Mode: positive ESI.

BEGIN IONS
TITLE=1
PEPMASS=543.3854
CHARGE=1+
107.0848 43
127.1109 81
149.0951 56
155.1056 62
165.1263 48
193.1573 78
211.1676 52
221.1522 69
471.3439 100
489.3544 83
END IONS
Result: Likely formula C30H54O8 ([M+H]+, ion C30H55O8+). Class: Prenol lipids. Estimated probability 0.93. tR 8.9 min.
Peaks: 107.0848 C8H11+; 127.1109 C8H15O+; 149.0951 C10H13O+; 155.1056 C9H15O2+; 165.1263 C11H17O+; 193.1573 C13H21O+; 211.1676 C13H23O2+; 221.1522 C14H21O2+; 471.3439 C30H47O4+ (loss of H8O4); 489.3544 C30H49O5+ (loss of 3 H2O)

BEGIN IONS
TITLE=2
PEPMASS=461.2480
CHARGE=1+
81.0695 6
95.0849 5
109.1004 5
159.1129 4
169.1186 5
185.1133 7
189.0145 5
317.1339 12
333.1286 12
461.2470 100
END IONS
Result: Likely formula C24H38O7 ([M+Na]+, ion C24H38NaO7+). Estimated probability 0.97. tR 8.9 min.
Peaks: 81.0695 C6H9+; 95.0849 C7H11+; 109.1004 C8H13+; 169.1186 C8H18NaO2+; 185.1133 C8H18NaO3+; 189.0145 C8H6NaO4+; 317.1339 C16H22NaO5+ (loss of C8H16O2); 333.1286 C16H22NaO6+ (loss of C8H16O); 461.2470 C24H38NaO7+ (precursor)

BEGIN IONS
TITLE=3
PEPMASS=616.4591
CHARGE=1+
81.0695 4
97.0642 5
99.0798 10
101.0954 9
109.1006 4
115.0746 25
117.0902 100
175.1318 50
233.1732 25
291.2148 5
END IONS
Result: [M+NH4]+ of C30H62O11: PPG (10), CC(O)COC(C)COC(C)COC(C)COC(C)COC(C)COC(C)COC(C)COC(C)COC(C)CO, or an isomer much like it. Class: Organooxygen compounds. Estimated probability 0.92. tR 9.0 min.
Peaks: 81.0695 C6H9+; 97.0642 C6H9O+; 99.0798 C6H11O+; 101.0954 C6H13O+; 109.1006 C8H13+; 115.0746 C6H11O2+; 117.0902 C6H13O2+; 175.1318 C9H19O3+; 233.1732 C12H25O4+; 291.2148 C15H31O5+
Candidates for C30H62O11 [M+NH4]+, with the chance of each: PPG (10), CC(O)COC(C)COC(C)COC(C)COC(C)COC(C)COC(C)COC(C)COC(C)COC(C)CO 0.47; CC(O)COC(C)COC(C)COC(C)COC(C)COCC(C)OCC(C)OCC(C)OCC(C)OCC(C)O 0.10; none of these 0.43

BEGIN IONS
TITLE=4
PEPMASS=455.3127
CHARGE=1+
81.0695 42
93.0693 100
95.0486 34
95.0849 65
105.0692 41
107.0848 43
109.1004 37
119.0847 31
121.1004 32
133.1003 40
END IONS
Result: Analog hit: Bufalin | CC12CCC(O)CC1CCC1C2CCC2(C)C(c3ccc(=O)oc3)CCC12O | [M+H]+ | delta +68.0626 | +C5H8. (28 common, 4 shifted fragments) So [M+H]+ of C29H42O4. The link is tentative. tR 9.0 min.
Peaks: 81.0695 C6H9+; 93.0693 C7H9+; 95.0486 C6H7O+; 95.0849 C7H11+; 105.0692 C8H9+; 107.0848 C8H11+; 109.1004 C8H13+; 119.0847 C9H11+; 121.1004 C9H13+; 133.1003 C10H13+

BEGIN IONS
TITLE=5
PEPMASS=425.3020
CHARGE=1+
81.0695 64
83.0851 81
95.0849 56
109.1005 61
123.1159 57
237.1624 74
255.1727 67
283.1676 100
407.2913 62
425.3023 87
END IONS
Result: Composition C28H41O3+; not identified further. Estimated probability 1.00. tR 9.0 min.
Peaks: 81.0695 C6H9+; 83.0851 C6H11+; 95.0849 C7H11+; 109.1005 C8H13+; 123.1159 C9H15+; 237.1624 C18H21+ (loss of C10H20O3); 255.1727 C18H23O+ (loss of C10H18O2); 283.1676 C19H23O2+ (loss of C9H18O); 407.2913 C28H39O2+ (loss of H2O); 425.3023 C28H41O3+ (precursor)

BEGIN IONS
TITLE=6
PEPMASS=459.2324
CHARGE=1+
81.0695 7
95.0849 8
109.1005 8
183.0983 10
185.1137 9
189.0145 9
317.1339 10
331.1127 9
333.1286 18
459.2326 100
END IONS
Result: Likely formula C24H36O7 ([M+Na]+, ion C24H36NaO7+). Estimated probability 0.95. tR 9.0 min.
Peaks: 81.0695 C6H9+; 95.0849 C7H11+; 109.1005 C8H13+; 183.0983 C8H16NaO3+; 185.1137 C8H18NaO3+; 189.0145 C8H6NaO4+; 317.1339 C16H22NaO5+ (loss of C8H14O2); 331.1127 C16H20NaO6+ (loss of C8H16O); 333.1286 C16H22NaO6+ (loss of C8H14O); 459.2326 C24H36NaO7+ (precursor)

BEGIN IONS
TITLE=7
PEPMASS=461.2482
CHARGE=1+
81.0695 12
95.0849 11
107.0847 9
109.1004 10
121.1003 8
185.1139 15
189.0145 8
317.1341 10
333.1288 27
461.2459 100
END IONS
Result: Likely formula C24H38O7 ([M+Na]+, ion C24H38NaO7+). Estimated probability 0.98. tR 9.0 min.
Peaks: 81.0695 C6H9+; 95.0849 C7H11+; 107.0847 C8H11+; 109.1004 C8H13+; 121.1003 C9H13+; 185.1139 C8H18NaO3+; 189.0145 C8H6NaO4+; 317.1341 C16H22NaO5+ (loss of C8H16O2); 333.1288 C16H22NaO6+ (loss of C8H16O); 461.2459 C24H38NaO7+ (precursor)

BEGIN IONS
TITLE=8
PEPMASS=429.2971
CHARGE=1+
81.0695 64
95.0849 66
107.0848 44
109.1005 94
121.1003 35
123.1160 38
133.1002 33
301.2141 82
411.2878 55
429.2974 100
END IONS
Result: Composition C27H41O4+; not identified further. Estimated probability 1.00. tR 9.0 min.
Peaks: 81.0695 C6H9+; 95.0849 C7H11+; 107.0848 C8H11+; 109.1005 C8H13+; 121.1003 C9H13+; 123.1160 C9H15+; 133.1002 C10H13+; 301.2141 C20H29O2+ (loss of C7H12O2); 411.2878 C27H39O3+ (loss of H2O); 429.2974 C27H41O4+ (precursor)

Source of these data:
Source given for the study: environmental samples
Acquired on: Q Exactive
Preparation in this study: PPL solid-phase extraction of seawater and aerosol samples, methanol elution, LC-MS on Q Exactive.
This injection: time: bloom 1; extract: PPL solid-phase extraction, methanol elution
Project: IIN - MART2018 Sea Spray Aerosol
